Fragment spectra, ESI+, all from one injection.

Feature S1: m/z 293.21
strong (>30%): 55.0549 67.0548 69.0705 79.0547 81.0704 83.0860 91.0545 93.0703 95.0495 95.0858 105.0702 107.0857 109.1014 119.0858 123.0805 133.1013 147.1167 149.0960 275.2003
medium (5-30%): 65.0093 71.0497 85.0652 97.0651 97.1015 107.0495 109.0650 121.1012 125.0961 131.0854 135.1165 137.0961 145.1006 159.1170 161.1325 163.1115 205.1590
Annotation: FA 18:3;O2, C18H30O4, [M+H-H2O]+ (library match). The places of the oxygens and of any double bond are not determined. (fatty acid). Eluted at 282 s.
Peak assignments: m/z 55.0549 C4H7+ | m/z 67.0548 C5H7+ | m/z 69.0705 C5H9+ | m/z 79.0547 C6H7+ | m/z 81.0704 C6H9+ | m/z 83.0860 C6H11+ | m/z 91.0545 C7H7+ | m/z 93.0703 C7H9+ | m/z 95.0495 C6H7O+ | m/z 95.0858 C7H11+ | m/z 97.0651 C6H9O+ | m/z 97.1015 C7H13+ | m/z 105.0702 C8H9+ | m/z 107.0495 C7H7O+ | m/z 107.0857 C8H11+ | m/z 109.0650 C7H9O+ | m/z 109.1014 C8H13+ | m/z 119.0858 C9H11+ | m/z 123.0805 C8H11O+ | m/z 125.0961 C8H13O+ | m/z 131.0854 C10H11+ | m/z 137.0961 C9H13O+ | m/z 145.1006 C11H13+ | m/z 147.1167 C11H15+ | m/z 149.0960 C10H13O+ | m/z 159.1170 C12H15+ | m/z 161.1325 C12H17+ | m/z 163.1115 C11H15O+ | m/z 275.2003 C18H27O2+ loss of H2O

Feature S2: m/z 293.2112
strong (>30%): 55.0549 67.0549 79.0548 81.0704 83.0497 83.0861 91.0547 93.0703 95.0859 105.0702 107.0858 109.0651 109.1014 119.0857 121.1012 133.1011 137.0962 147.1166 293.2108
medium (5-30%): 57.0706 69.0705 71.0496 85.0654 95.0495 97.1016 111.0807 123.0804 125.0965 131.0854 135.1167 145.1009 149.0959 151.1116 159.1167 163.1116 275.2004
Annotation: [M+H-H2O]+ of FA 18:3;O2, C18H30O4; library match, given at the level the spectrum supports. Eluted at 260 s.
Peak assignments: m/z 55.0549 C4H7+ | m/z 67.0549 C5H7+ | m/z 69.0705 C5H9+ | m/z 71.0496 C4H7O+ | m/z 79.0548 C6H7+ | m/z 81.0704 C6H9+ | m/z 83.0497 C5H7O+ | m/z 83.0861 C6H11+ | m/z 85.0654 C5H9O+ | m/z 91.0547 C7H7+ | m/z 93.0703 C7H9+ | m/z 95.0495 C6H7O+ | m/z 95.0859 C7H11+ | m/z 97.1016 C7H13+ | m/z 105.0702 C8H9+ | m/z 107.0858 C8H11+ | m/z 109.0651 C7H9O+ | m/z 109.1014 C8H13+ | m/z 111.0807 C7H11O+ | m/z 119.0857 C9H11+ | m/z 123.0804 C8H11O+ | m/z 125.0965 C8H13O+ | m/z 131.0854 C10H11+ | m/z 137.0962 C9H13O+ | m/z 145.1009 C11H13+ | m/z 147.1166 C11H15+ | m/z 149.0959 C10H13O+ | m/z 151.1116 C10H15O+ | m/z 159.1167 C12H15+ | m/z 163.1116 C11H15O+ | m/z 275.2004 C18H27O2+ loss of H2O | m/z 293.2108 C18H29O3+ precursor

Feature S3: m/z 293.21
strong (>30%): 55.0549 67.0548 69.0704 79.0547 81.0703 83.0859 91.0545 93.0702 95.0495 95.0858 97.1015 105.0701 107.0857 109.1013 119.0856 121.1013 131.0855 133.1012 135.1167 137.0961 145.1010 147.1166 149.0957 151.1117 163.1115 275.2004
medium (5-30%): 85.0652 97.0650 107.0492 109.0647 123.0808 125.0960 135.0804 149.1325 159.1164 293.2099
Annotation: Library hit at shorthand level: FA 18:3;O2 | C18H30O4 | [M+H-H2O]+. Eluted at 275 s.
Peak assignments: m/z 55.0549 C4H7+ | m/z 67.0548 C5H7+ | m/z 69.0704 C5H9+ | m/z 79.0547 C6H7+ | m/z 81.0703 C6H9+ | m/z 83.0859 C6H11+ | m/z 91.0545 C7H7+ | m/z 93.0702 C7H9+ | m/z 95.0495 C6H7O+ | m/z 95.0858 C7H11+ | m/z 97.0650 C6H9O+ | m/z 97.1015 C7H13+ | m/z 105.0701 C8H9+ | m/z 107.0492 C7H7O+ | m/z 107.0857 C8H11+ | m/z 109.0647 C7H9O+ | m/z 109.1013 C8H13+ | m/z 119.0856 C9H11+ | m/z 123.0808 C8H11O+ | m/z 125.0960 C8H13O+ | m/z 131.0855 C10H11+ | m/z 135.0804 C9H11O+ | m/z 137.0961 C9H13O+ | m/z 145.1010 C11H13+ | m/z 147.1166 C11H15+ | m/z 149.0957 C10H13O+ | m/z 149.1325 C11H17+ | m/z 151.1117 C10H15O+ | m/z 159.1164 C12H15+ | m/z 163.1115 C11H15O+ | m/z 275.2004 C18H27O2+ loss of H2O | m/z 293.2099 C18H29O3+ precursor

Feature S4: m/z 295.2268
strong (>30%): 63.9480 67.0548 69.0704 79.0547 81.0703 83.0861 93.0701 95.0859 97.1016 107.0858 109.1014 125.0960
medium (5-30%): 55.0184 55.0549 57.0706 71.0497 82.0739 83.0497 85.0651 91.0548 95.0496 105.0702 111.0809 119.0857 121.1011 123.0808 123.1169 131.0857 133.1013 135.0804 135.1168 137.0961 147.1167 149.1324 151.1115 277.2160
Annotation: C18H30O3, [M+H]+: FA 18:3;O or an isomer (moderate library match). Class: fatty acid. Eluted at 284 s.
Peak assignments: m/z 55.0549 C4H7+ | m/z 57.0706 C4H9+ | m/z 67.0548 C5H7+ | m/z 69.0704 C5H9+ | m/z 71.0497 C4H7O+ | m/z 79.0547 C6H7+ | m/z 81.0703 C6H9+ | m/z 83.0497 C5H7O+ | m/z 83.0861 C6H11+ | m/z 91.0548 C7H7+ | m/z 93.0701 C7H9+ | m/z 95.0496 C6H7O+ | m/z 95.0859 C7H11+ | m/z 97.1016 C7H13+ | m/z 105.0702 C8H9+ | m/z 107.0858 C8H11+ | m/z 109.1014 C8H13+ | m/z 119.0857 C9H11+ | m/z 123.0808 C8H11O+ | m/z 123.1169 C9H15+ | m/z 125.0960 C8H13O+ | m/z 131.0857 C10H11+ | m/z 137.0961 C9H13O+ | m/z 147.1167 C11H15+ | m/z 149.1324 C11H17+ | m/z 151.1115 C10H15O+ | m/z 277.2160 C18H29O2+ loss of H2O

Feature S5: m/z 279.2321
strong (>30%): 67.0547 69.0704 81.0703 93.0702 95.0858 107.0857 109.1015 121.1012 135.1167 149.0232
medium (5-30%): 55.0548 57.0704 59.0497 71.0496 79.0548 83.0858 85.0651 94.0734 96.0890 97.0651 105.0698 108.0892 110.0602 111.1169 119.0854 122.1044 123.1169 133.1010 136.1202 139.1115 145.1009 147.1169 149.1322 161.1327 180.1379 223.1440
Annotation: Level 3: C18H32O3 | [M+H-H2O]+ | FA 18:2;O or isomer. Eluted at 276 s.
Peak assignments: m/z 55.0548 C4H7+ | m/z 57.0704 C4H9+ | m/z 67.0547 C5H7+ | m/z 69.0704 C5H9+ | m/z 71.0496 C4H7O+ | m/z 79.0548 C6H7+ | m/z 81.0703 C6H9+ | m/z 83.0858 C6H11+ | m/z 85.0651 C5H9O+ | m/z 93.0702 C7H9+ | m/z 95.0858 C7H11+ | m/z 97.0651 C6H9O+ | m/z 105.0698 C8H9+ | m/z 107.0857 C8H11+ | m/z 109.1015 C8H13+ | m/z 119.0854 C9H11+ | m/z 123.1169 C9H15+ | m/z 145.1009 C11H13+ | m/z 147.1169 C11H15+ | m/z 149.1322 C11H17+

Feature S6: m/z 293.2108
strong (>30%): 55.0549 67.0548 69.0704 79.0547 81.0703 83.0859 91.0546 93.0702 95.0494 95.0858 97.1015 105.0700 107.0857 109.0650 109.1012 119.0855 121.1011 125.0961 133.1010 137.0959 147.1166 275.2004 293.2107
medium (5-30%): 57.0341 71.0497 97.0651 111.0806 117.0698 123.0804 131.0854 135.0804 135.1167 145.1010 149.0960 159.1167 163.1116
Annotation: Lipid FA 18:3;O2 (C18H30O4, [M+H-H2O]+), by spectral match. Class: fatty acid. Eluted at 254 s.
Peak assignments: m/z 55.0549 C4H7+ | m/z 57.0341 C3H5O+ | m/z 67.0548 C5H7+ | m/z 69.0704 C5H9+ | m/z 71.0497 C4H7O+ | m/z 79.0547 C6H7+ | m/z 81.0703 C6H9+ | m/z 83.0859 C6H11+ | m/z 91.0546 C7H7+ | m/z 93.0702 C7H9+ | m/z 95.0494 C6H7O+ | m/z 95.0858 C7H11+ | m/z 97.0651 C6H9O+ | m/z 97.1015 C7H13+ | m/z 105.0700 C8H9+ | m/z 107.0857 C8H11+ | m/z 109.0650 C7H9O+ | m/z 109.1012 C8H13+ | m/z 111.0806 C7H11O+ | m/z 117.0698 C9H9+ | m/z 119.0855 C9H11+ | m/z 123.0804 C8H11O+ | m/z 125.0961 C8H13O+ | m/z 131.0854 C10H11+ | m/z 135.0804 C9H11O+ | m/z 137.0959 C9H13O+ | m/z 145.1010 C11H13+ | m/z 147.1166 C11H15+ | m/z 149.0960 C10H13O+ | m/z 159.1167 C12H15+ | m/z 163.1116 C11H15O+ | m/z 275.2004 C18H27O2+ loss of H2O | m/z 293.2107 C18H29O3+ precursor

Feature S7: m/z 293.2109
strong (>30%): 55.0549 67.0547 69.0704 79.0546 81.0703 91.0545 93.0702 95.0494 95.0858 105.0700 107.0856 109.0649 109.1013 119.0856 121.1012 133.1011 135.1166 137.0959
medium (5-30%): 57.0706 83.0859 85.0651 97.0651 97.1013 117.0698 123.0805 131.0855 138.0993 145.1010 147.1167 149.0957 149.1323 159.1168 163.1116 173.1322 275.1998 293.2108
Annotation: C18H30O4, seen as [M+H-H2O]+: FA 18:3;O2. Eluted at 278 s.
Peak assignments: m/z 55.0549 C4H7+ | m/z 67.0547 C5H7+ | m/z 69.0704 C5H9+ | m/z 79.0546 C6H7+ | m/z 81.0703 C6H9+ | m/z 83.0859 C6H11+ | m/z 85.0651 C5H9O+ | m/z 91.0545 C7H7+ | m/z 93.0702 C7H9+ | m/z 95.0494 C6H7O+ | m/z 95.0858 C7H11+ | m/z 97.0651 C6H9O+ | m/z 97.1013 C7H13+ | m/z 105.0700 C8H9+ | m/z 107.0856 C8H11+ | m/z 109.0649 C7H9O+ | m/z 109.1013 C8H13+ | m/z 117.0698 C9H9+ | m/z 119.0856 C9H11+ | m/z 123.0805 C8H11O+ | m/z 131.0855 C10H11+ | m/z 137.0959 C9H13O+ | m/z 145.1010 C11H13+ | m/z 147.1167 C11H15+ | m/z 149.0957 C10H13O+ | m/z 159.1168 C12H15+ | m/z 163.1116 C11H15O+ | m/z 275.1998 C18H27O2+ loss of H2O | m/z 293.2108 C18H29O3+ precursor

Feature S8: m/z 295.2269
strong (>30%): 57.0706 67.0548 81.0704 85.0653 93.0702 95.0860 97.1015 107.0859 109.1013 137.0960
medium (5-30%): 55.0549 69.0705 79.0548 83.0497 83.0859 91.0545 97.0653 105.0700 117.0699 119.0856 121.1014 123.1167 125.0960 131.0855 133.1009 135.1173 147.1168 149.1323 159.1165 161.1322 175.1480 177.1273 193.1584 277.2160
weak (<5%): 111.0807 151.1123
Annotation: Tentative: FA 18:3;O (C18H30O3, [M+H]+). Belongs to fatty acid. Eluted at 281 s.
Peak assignments: m/z 55.0549 C4H7+ | m/z 57.0706 C4H9+ | m/z 67.0548 C5H7+ | m/z 69.0705 C5H9+ | m/z 79.0548 C6H7+ | m/z 81.0704 C6H9+ | m/z 83.0497 C5H7O+ | m/z 83.0859 C6H11+ | m/z 91.0545 C7H7+ | m/z 93.0702 C7H9+ | m/z 95.0860 C7H11+ | m/z 97.0653 C6H9O+ | m/z 97.1015 C7H13+ | m/z 105.0700 C8H9+ | m/z 107.0859 C8H11+ | m/z 109.1013 C8H13+ | m/z 119.0856 C9H11+ | m/z 123.1167 C9H15+ | m/z 125.0960 C8H13O+ | m/z 131.0855 C10H11+ | m/z 137.0960 C9H13O+ | m/z 147.1168 C11H15+ | m/z 149.1323 C11H17+ | m/z 151.1123 C10H15O+ | m/z 159.1165 C12H15+ | m/z 161.1322 C12H17+ | m/z 277.2160 C18H29O2+ loss of H2O

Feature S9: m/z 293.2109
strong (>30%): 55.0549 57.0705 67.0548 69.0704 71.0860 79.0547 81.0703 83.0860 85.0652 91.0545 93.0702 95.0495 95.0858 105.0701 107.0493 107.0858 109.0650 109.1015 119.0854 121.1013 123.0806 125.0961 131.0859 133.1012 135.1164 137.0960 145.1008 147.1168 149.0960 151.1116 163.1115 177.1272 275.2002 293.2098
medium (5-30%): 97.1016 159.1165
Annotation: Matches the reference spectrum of FA 18:3;O2: C18H30O4, ion [M+H-H2O]+. Compound class: fatty acid. Eluted at 271 s.
Peak assignments: m/z 55.0549 C4H7+ | m/z 67.0548 C5H7+ | m/z 69.0704 C5H9+ | m/z 79.0547 C6H7+ | m/z 81.0703 C6H9+ | m/z 83.0860 C6H11+ | m/z 85.0652 C5H9O+ | m/z 91.0545 C7H7+ | m/z 93.0702 C7H9+ | m/z 95.0495 C6H7O+ | m/z 95.0858 C7H11+ | m/z 97.1016 C7H13+ | m/z 105.0701 C8H9+ | m/z 107.0493 C7H7O+ | m/z 107.0858 C8H11+ | m/z 109.0650 C7H9O+ | m/z 109.1015 C8H13+ | m/z 119.0854 C9H11+ | m/z 123.0806 C8H11O+ | m/z 125.0961 C8H13O+ | m/z 131.0859 C10H11+ | m/z 137.0960 C9H13O+ | m/z 145.1008 C11H13+ | m/z 147.1168 C11H15+ | m/z 149.0960 C10H13O+ | m/z 151.1116 C10H15O+ | m/z 159.1165 C12H15+ | m/z 163.1115 C11H15O+ | m/z 177.1272 C12H17O+ | m/z 275.2002 C18H27O2+ loss of H2O | m/z 293.2098 C18H29O3+ precursor

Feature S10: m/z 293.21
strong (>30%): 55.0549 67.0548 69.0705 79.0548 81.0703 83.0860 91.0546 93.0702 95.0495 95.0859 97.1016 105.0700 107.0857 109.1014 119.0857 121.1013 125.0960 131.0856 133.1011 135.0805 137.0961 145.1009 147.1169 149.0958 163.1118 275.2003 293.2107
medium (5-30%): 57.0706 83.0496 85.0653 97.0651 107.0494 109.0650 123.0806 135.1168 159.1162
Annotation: C18H30O4, seen as [M+H-H2O]+: FA 18:3;O2. The places of the oxygens and of any double bond are not determined. Class: fatty acid. Eluted at 258 s.
Peak assignments: m/z 55.0549 C4H7+ | m/z 67.0548 C5H7+ | m/z 69.0705 C5H9+ | m/z 79.0548 C6H7+ | m/z 81.0703 C6H9+ | m/z 83.0496 C5H7O+ | m/z 83.0860 C6H11+ | m/z 85.0653 C5H9O+ | m/z 91.0546 C7H7+ | m/z 93.0702 C7H9+ | m/z 95.0495 C6H7O+ | m/z 95.0859 C7H11+ | m/z 97.0651 C6H9O+ | m/z 97.1016 C7H13+ | m/z 105.0700 C8H9+ | m/z 107.0494 C7H7O+ | m/z 107.0857 C8H11+ | m/z 109.0650 C7H9O+ | m/z 109.1014 C8H13+ | m/z 119.0857 C9H11+ | m/z 123.0806 C8H11O+ | m/z 125.0960 C8H13O+ | m/z 131.0856 C10H11+ | m/z 135.0805 C9H11O+ | m/z 137.0961 C9H13O+ | m/z 145.1009 C11H13+ | m/z 147.1169 C11H15+ | m/z 149.0958 C10H13O+ | m/z 159.1162 C12H15+ | m/z 163.1118 C11H15O+ | m/z 275.2003 C18H27O2+ loss of H2O | m/z 293.2107 C18H29O3+ precursor

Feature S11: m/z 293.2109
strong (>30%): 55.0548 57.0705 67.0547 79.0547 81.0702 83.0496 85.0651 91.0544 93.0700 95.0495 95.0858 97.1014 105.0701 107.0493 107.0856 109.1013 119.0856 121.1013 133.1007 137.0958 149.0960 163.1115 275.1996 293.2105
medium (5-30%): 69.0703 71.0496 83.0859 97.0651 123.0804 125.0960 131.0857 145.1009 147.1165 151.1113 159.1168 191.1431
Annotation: [M+H-H2O]+ of FA 18:3;O2, C18H30O4; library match, given at the level the spectrum supports. Eluted at 268 s.
Peak assignments: m/z 55.0548 C4H7+ | m/z 67.0547 C5H7+ | m/z 69.0703 C5H9+ | m/z 71.0496 C4H7O+ | m/z 79.0547 C6H7+ | m/z 81.0702 C6H9+ | m/z 83.0496 C5H7O+ | m/z 83.0859 C6H11+ | m/z 85.0651 C5H9O+ | m/z 91.0544 C7H7+ | m/z 93.0700 C7H9+ | m/z 95.0495 C6H7O+ | m/z 95.0858 C7H11+ | m/z 97.0651 C6H9O+ | m/z 97.1014 C7H13+ | m/z 105.0701 C8H9+ | m/z 107.0493 C7H7O+ | m/z 107.0856 C8H11+ | m/z 109.1013 C8H13+ | m/z 119.0856 C9H11+ | m/z 123.0804 C8H11O+ | m/z 125.0960 C8H13O+ | m/z 131.0857 C10H11+ | m/z 137.0958 C9H13O+ | m/z 145.1009 C11H13+ | m/z 147.1165 C11H15+ | m/z 149.0960 C10H13O+ | m/z 151.1113 C10H15O+ | m/z 159.1168 C12H15+ | m/z 163.1115 C11H15O+ | m/z 293.2105 C18H29O3+ precursor

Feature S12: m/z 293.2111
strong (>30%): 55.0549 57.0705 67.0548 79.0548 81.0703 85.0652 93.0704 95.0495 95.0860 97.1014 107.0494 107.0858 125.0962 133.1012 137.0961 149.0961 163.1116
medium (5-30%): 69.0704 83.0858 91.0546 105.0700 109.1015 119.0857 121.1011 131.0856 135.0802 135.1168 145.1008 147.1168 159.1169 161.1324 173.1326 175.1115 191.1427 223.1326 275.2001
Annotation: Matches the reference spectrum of FA 18:3;O2: C18H30O4, ion [M+H-H2O]+. The places of the oxygens and of any double bond are not determined. Compound class: fatty acid. Eluted at 265 s.
Peak assignments: m/z 55.0549 C4H7+ | m/z 67.0548 C5H7+ | m/z 69.0704 C5H9+ | m/z 79.0548 C6H7+ | m/z 81.0703 C6H9+ | m/z 83.0858 C6H11+ | m/z 85.0652 C5H9O+ | m/z 91.0546 C7H7+ | m/z 93.0704 C7H9+ | m/z 95.0495 C6H7O+ | m/z 95.0860 C7H11+ | m/z 97.1014 C7H13+ | m/z 105.0700 C8H9+ | m/z 107.0494 C7H7O+ | m/z 107.0858 C8H11+ | m/z 109.1015 C8H13+ | m/z 119.0857 C9H11+ | m/z 125.0962 C8H13O+ | m/z 131.0856 C10H11+ | m/z 135.0802 C9H11O+ | m/z 137.0961 C9H13O+ | m/z 145.1008 C11H13+ | m/z 147.1168 C11H15+ | m/z 149.0961 C10H13O+ | m/z 159.1169 C12H15+ | m/z 163.1116 C11H15O+ | m/z 275.2001 C18H27O2+ loss of H2O

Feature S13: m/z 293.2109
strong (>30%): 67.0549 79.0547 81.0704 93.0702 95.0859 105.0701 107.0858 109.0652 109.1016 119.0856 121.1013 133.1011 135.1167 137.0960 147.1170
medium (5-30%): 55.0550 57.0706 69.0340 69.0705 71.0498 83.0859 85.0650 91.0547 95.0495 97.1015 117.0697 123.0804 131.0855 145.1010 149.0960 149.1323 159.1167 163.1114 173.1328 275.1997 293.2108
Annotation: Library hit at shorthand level: FA 18:3;O2 | C18H30O4 | [M+H-H2O]+. (fatty acid). Eluted at 278 s.
Peak assignments: m/z 55.0550 C4H7+ | m/z 67.0549 C5H7+ | m/z 69.0340 C4H5O+ | m/z 69.0705 C5H9+ | m/z 71.0498 C4H7O+ | m/z 79.0547 C6H7+ | m/z 81.0704 C6H9+ | m/z 83.0859 C6H11+ | m/z 85.0650 C5H9O+ | m/z 91.0547 C7H7+ | m/z 93.0702 C7H9+ | m/z 95.0495 C6H7O+ | m/z 95.0859 C7H11+ | m/z 97.1015 C7H13+ | m/z 105.0701 C8H9+ | m/z 107.0858 C8H11+ | m/z 109.0652 C7H9O+ | m/z 109.1016 C8H13+ | m/z 117.0697 C9H9+ | m/z 119.0856 C9H11+ | m/z 123.0804 C8H11O+ | m/z 131.0855 C10H11+ | m/z 137.0960 C9H13O+ | m/z 145.1010 C11H13+ | m/z 147.1170 C11H15+ | m/z 149.0960 C10H13O+ | m/z 159.1167 C12H15+ | m/z 163.1114 C11H15O+ | m/z 275.1997 C18H27O2+ loss of H2O | m/z 293.2108 C18H29O3+ precursor

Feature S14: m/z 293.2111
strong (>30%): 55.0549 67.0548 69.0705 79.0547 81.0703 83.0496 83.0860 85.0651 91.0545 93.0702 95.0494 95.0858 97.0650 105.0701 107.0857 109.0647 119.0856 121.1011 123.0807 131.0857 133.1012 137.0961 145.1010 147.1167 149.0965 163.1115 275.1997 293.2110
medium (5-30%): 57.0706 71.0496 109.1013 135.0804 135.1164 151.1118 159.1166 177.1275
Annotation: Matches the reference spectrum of FA 18:3;O2: C18H30O4, ion [M+H-H2O]+. Eluted at 261 s.
Peak assignments: m/z 55.0549 C4H7+ | m/z 67.0548 C5H7+ | m/z 69.0705 C5H9+ | m/z 71.0496 C4H7O+ | m/z 79.0547 C6H7+ | m/z 81.0703 C6H9+ | m/z 83.0496 C5H7O+ | m/z 83.0860 C6H11+ | m/z 85.0651 C5H9O+ | m/z 91.0545 C7H7+ | m/z 93.0702 C7H9+ | m/z 95.0494 C6H7O+ | m/z 95.0858 C7H11+ | m/z 97.0650 C6H9O+ | m/z 105.0701 C8H9+ | m/z 107.0857 C8H11+ | m/z 109.0647 C7H9O+ | m/z 109.1013 C8H13+ | m/z 119.0856 C9H11+ | m/z 123.0807 C8H11O+ | m/z 131.0857 C10H11+ | m/z 135.0804 C9H11O+ | m/z 137.0961 C9H13O+ | m/z 145.1010 C11H13+ | m/z 147.1167 C11H15+ | m/z 149.0965 C10H13O+ | m/z 151.1118 C10H15O+ | m/z 159.1166 C12H15+ | m/z 163.1115 C11H15O+ | m/z 177.1275 C12H17O+ | m/z 293.2110 C18H29O3+ precursor

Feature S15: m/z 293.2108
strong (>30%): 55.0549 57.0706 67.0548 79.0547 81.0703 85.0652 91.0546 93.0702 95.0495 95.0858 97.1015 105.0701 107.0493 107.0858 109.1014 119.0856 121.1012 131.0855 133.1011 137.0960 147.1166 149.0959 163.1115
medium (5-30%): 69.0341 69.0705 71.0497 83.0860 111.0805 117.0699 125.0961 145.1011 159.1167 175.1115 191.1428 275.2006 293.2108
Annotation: [M+H-H2O]+ of FA 18:3;O2, C18H30O4; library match, given at the level the spectrum supports. Eluted at 264 s.
Peak assignments: m/z 55.0549 C4H7+ | m/z 67.0548 C5H7+ | m/z 69.0341 C4H5O+ | m/z 69.0705 C5H9+ | m/z 71.0497 C4H7O+ | m/z 79.0547 C6H7+ | m/z 81.0703 C6H9+ | m/z 83.0860 C6H11+ | m/z 85.0652 C5H9O+ | m/z 91.0546 C7H7+ | m/z 93.0702 C7H9+ | m/z 95.0495 C6H7O+ | m/z 95.0858 C7H11+ | m/z 97.1015 C7H13+ | m/z 105.0701 C8H9+ | m/z 107.0493 C7H7O+ | m/z 107.0858 C8H11+ | m/z 109.1014 C8H13+ | m/z 111.0805 C7H11O+ | m/z 117.0699 C9H9+ | m/z 119.0856 C9H11+ | m/z 125.0961 C8H13O+ | m/z 131.0855 C10H11+ | m/z 137.0960 C9H13O+ | m/z 145.1011 C11H13+ | m/z 147.1166 C11H15+ | m/z 149.0959 C10H13O+ | m/z 159.1167 C12H15+ | m/z 163.1115 C11H15O+ | m/z 275.2006 C18H27O2+ loss of H2O | m/z 293.2108 C18H29O3+ precursor

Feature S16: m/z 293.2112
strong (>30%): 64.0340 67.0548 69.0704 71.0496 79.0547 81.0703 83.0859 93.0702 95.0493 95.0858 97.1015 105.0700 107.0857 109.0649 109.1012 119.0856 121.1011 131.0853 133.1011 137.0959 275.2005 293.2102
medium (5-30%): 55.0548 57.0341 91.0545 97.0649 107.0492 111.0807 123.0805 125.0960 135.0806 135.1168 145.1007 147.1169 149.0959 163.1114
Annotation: FA 18:3;O2, C18H30O4, [M+H-H2O]+ (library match). Eluted at 254 s.
Peak assignments: m/z 55.0548 C4H7+ | m/z 57.0341 C3H5O+ | m/z 67.0548 C5H7+ | m/z 69.0704 C5H9+ | m/z 71.0496 C4H7O+ | m/z 79.0547 C6H7+ | m/z 81.0703 C6H9+ | m/z 83.0859 C6H11+ | m/z 91.0545 C7H7+ | m/z 93.0702 C7H9+ | m/z 95.0493 C6H7O+ | m/z 95.0858 C7H11+ | m/z 97.0649 C6H9O+ | m/z 97.1015 C7H13+ | m/z 105.0700 C8H9+ | m/z 107.0492 C7H7O+ | m/z 107.0857 C8H11+ | m/z 109.0649 C7H9O+ | m/z 109.1012 C8H13+ | m/z 111.0807 C7H11O+ | m/z 119.0856 C9H11+ | m/z 123.0805 C8H11O+ | m/z 125.0960 C8H13O+ | m/z 131.0853 C10H11+ | m/z 135.0806 C9H11O+ | m/z 137.0959 C9H13O+ | m/z 145.1007 C11H13+ | m/z 147.1169 C11H15+ | m/z 149.0959 C10H13O+ | m/z 163.1114 C11H15O+ | m/z 275.2005 C18H27O2+ loss of H2O | m/z 293.2102 C18H29O3+ precursor

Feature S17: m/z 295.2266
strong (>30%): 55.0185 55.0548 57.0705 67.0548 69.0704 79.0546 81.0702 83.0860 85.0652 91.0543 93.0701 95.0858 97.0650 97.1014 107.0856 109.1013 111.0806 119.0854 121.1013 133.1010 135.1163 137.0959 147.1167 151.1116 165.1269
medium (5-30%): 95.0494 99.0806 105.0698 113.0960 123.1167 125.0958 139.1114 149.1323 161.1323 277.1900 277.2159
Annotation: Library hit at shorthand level: FA 18:3;O | C18H30O3 | [M+H]+. Eluted at 274 s.
Peak assignments: m/z 55.0548 C4H7+ | m/z 57.0705 C4H9+ | m/z 67.0548 C5H7+ | m/z 69.0704 C5H9+ | m/z 79.0546 C6H7+ | m/z 81.0702 C6H9+ | m/z 83.0860 C6H11+ | m/z 91.0543 C7H7+ | m/z 93.0701 C7H9+ | m/z 95.0494 C6H7O+ | m/z 95.0858 C7H11+ | m/z 97.0650 C6H9O+ | m/z 97.1014 C7H13+ | m/z 99.0806 C6H11O+ | m/z 105.0698 C8H9+ | m/z 107.0856 C8H11+ | m/z 109.1013 C8H13+ | m/z 113.0960 C7H13O+ | m/z 119.0854 C9H11+ | m/z 123.1167 C9H15+ | m/z 125.0958 C8H13O+ | m/z 137.0959 C9H13O+ | m/z 147.1167 C11H15+ | m/z 149.1323 C11H17+ | m/z 151.1116 C10H15O+ | m/z 161.1323 C12H17+ | m/z 165.1269 C11H17O+ | m/z 277.2159 C18H29O2+ loss of H2O

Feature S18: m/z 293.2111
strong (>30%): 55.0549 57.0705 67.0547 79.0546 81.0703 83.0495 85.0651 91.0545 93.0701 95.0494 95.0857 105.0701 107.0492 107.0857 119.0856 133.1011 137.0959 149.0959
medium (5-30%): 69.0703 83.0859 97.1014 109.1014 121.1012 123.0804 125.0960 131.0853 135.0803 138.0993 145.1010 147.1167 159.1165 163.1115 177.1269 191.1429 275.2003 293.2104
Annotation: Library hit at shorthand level: FA 18:3;O2 | C18H30O4 | [M+H-H2O]+. Eluted at 267 s.
Peak assignments: m/z 55.0549 C4H7+ | m/z 67.0547 C5H7+ | m/z 69.0703 C5H9+ | m/z 79.0546 C6H7+ | m/z 81.0703 C6H9+ | m/z 83.0495 C5H7O+ | m/z 83.0859 C6H11+ | m/z 85.0651 C5H9O+ | m/z 91.0545 C7H7+ | m/z 93.0701 C7H9+ | m/z 95.0494 C6H7O+ | m/z 95.0857 C7H11+ | m/z 97.1014 C7H13+ | m/z 105.0701 C8H9+ | m/z 107.0492 C7H7O+ | m/z 107.0857 C8H11+ | m/z 109.1014 C8H13+ | m/z 119.0856 C9H11+ | m/z 123.0804 C8H11O+ | m/z 125.0960 C8H13O+ | m/z 131.0853 C10H11+ | m/z 135.0803 C9H11O+ | m/z 137.0959 C9H13O+ | m/z 145.1010 C11H13+ | m/z 147.1167 C11H15+ | m/z 149.0959 C10H13O+ | m/z 159.1165 C12H15+ | m/z 163.1115 C11H15O+ | m/z 177.1269 C12H17O+ | m/z 275.2003 C18H27O2+ loss of H2O | m/z 293.2104 C18H29O3+ precursor

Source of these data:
Species: Euphorbiaceae
MS platform: Q-Exactive Plus
Preparation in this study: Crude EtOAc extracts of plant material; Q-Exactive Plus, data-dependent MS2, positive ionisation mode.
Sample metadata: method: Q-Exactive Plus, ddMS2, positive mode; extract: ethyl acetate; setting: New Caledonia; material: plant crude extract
Data set: New Caledonian Euphorbiaceae part1
